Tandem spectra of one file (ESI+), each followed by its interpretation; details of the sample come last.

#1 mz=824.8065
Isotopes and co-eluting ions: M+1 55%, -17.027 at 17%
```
71.0854/999 = C5H11+
81.0697/160 = C6H9+
83.0852/168 = C6H11+
85.1009/643 = C6H13+
92.0093/126
95.0854/267 = C7H11+
109.1007/132 = C8H13+
537.5311/152
551.5134/479
565.5190/134
```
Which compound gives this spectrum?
Likely formula C52H102O5 ([M+NH4]+, ion C52H106NO5+). Likely class: Glycerolipids. (p = 0.94). It comes off at 27.9 min. Energy setting: 30.

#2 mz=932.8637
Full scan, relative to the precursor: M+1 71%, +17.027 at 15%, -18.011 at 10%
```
71.0854/162 = C5H11+
81.0698/356 = C6H9+
83.0852/205 = C6H11+
95.0853/303 = C7H11+
97.1009/176 = C7H13+
109.1008/159 = C8H13+
121.1008/198 = C9H13+
547.4728/417
633.5756/150
661.6089/999 = C43H81O4+
```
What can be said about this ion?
[M+NH4]+ of TG 56:2, C59H110O6 (rule-based lipid annotation). It comes off at 27.9 min. Energy setting: 30.

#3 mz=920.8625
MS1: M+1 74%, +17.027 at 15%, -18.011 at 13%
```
71.0854/193 = C5H11+
81.0696/181 = C6H9+
88.1119/999
95.0854/308 = C7H11+
97.1009/224 = C7H13+
102.1275/222
109.1008/204 = C8H13+
565.5179/218 = C36H69O4+
633.5743/207
647.5944/301 = C42H79O4+
```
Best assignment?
Ion formula C58H114NO6+; adduct and structure open. Likely class: Glycerolipids. (p = 0.98). It comes off at 27.9 min. Energy setting: 30.

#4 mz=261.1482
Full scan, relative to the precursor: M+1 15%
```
57.0700/155 = C4H9+
65.0383/14
71.0854/148 = C5H11+
92.0059/12
92.0119/12
121.0283/41 = C7H5O2+
149.0227/999 = C8H5O3+
```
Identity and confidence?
Ion formula C16H21O3+; adduct and structure open. Likely class: Benzene and substituted derivatives. (p = 1.00). It comes off at 28.0 min. Energy setting: 30.

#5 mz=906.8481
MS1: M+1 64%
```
71.0854/702 = C5H11+
81.0697/664 = C6H9+
83.0853/639 = C6H11+
95.0853/999 = C7H11+
109.1008/555 = C8H13+
549.4868/598 = C35H65O4+
605.5476/858 = C39H73O4+
607.5605/682
633.5768/783
635.5928/527
```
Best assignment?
Ion formula C57H112NO6+; adduct and structure open. Likely class: Glycerolipids. (p = 0.99). It comes off at 27.9 min. Energy setting: 30.

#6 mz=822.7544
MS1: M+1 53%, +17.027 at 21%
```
57.0700/188 = C4H9+
69.0699/137 = C5H9+
71.0854/260 = C5H11+
81.0698/234 = C6H9+
83.0852/197 = C6H11+
95.0855/334 = C7H11+
97.1006/174 = C7H13+
109.1006/168 = C8H13+
549.4875/999 = C35H65O4+
551.5014/385 = C35H67O4+
```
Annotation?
Lipid: TG 48:1 (C51H96O6, [M+NH4]+). It comes off at 28.0 min. Energy setting: 30.

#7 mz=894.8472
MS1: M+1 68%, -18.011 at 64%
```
71.0854/177 = C5H11+
81.0697/159 = C6H9+
88.1119/999
92.0117/133
95.0854/255 = C7H11+
97.1008/143 = C7H13+
579.5361/135
593.5461/181
607.5603/317
621.5778/114 = C40H77O4+
```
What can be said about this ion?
Ion formula C56H112NO6+; adduct and structure open. Likely class: Glycerolipids. (p = 0.99). It comes off at 27.9 min. Energy setting: 30.

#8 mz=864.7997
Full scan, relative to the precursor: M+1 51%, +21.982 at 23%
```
69.0699/461 = C5H9+
71.0853/999 = C5H11+
83.0854/546 = C6H11+
85.1011/444 = C6H13+
92.0079/764
95.0855/528 = C7H11+
97.1013/410 = C7H13+
565.5239/387
577.5224/524
591.5341/685 = C38H71O4+
```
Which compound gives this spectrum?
Likely formula C54H102O6 ([M+NH4]+, ion C54H106NO6+). Likely class: Glycerolipids. (p = 1.00). It comes off at 27.9 min. Energy setting: 30.

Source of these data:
Organism: Mus musculus
Instrument: Thermo Q Exactive Orbitrap
Preparation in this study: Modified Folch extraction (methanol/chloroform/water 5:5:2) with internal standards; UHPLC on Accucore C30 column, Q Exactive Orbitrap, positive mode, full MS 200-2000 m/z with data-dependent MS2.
Genotype: wild type
Treatment: branched-chain fatty acid mix (iso-FA 16:0, iso-FA 17:0, anteiso-FA 17:0)
Material: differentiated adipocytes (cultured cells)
Dose: 100 uM
Strain: 3T3-L1
Time: 96 h
Data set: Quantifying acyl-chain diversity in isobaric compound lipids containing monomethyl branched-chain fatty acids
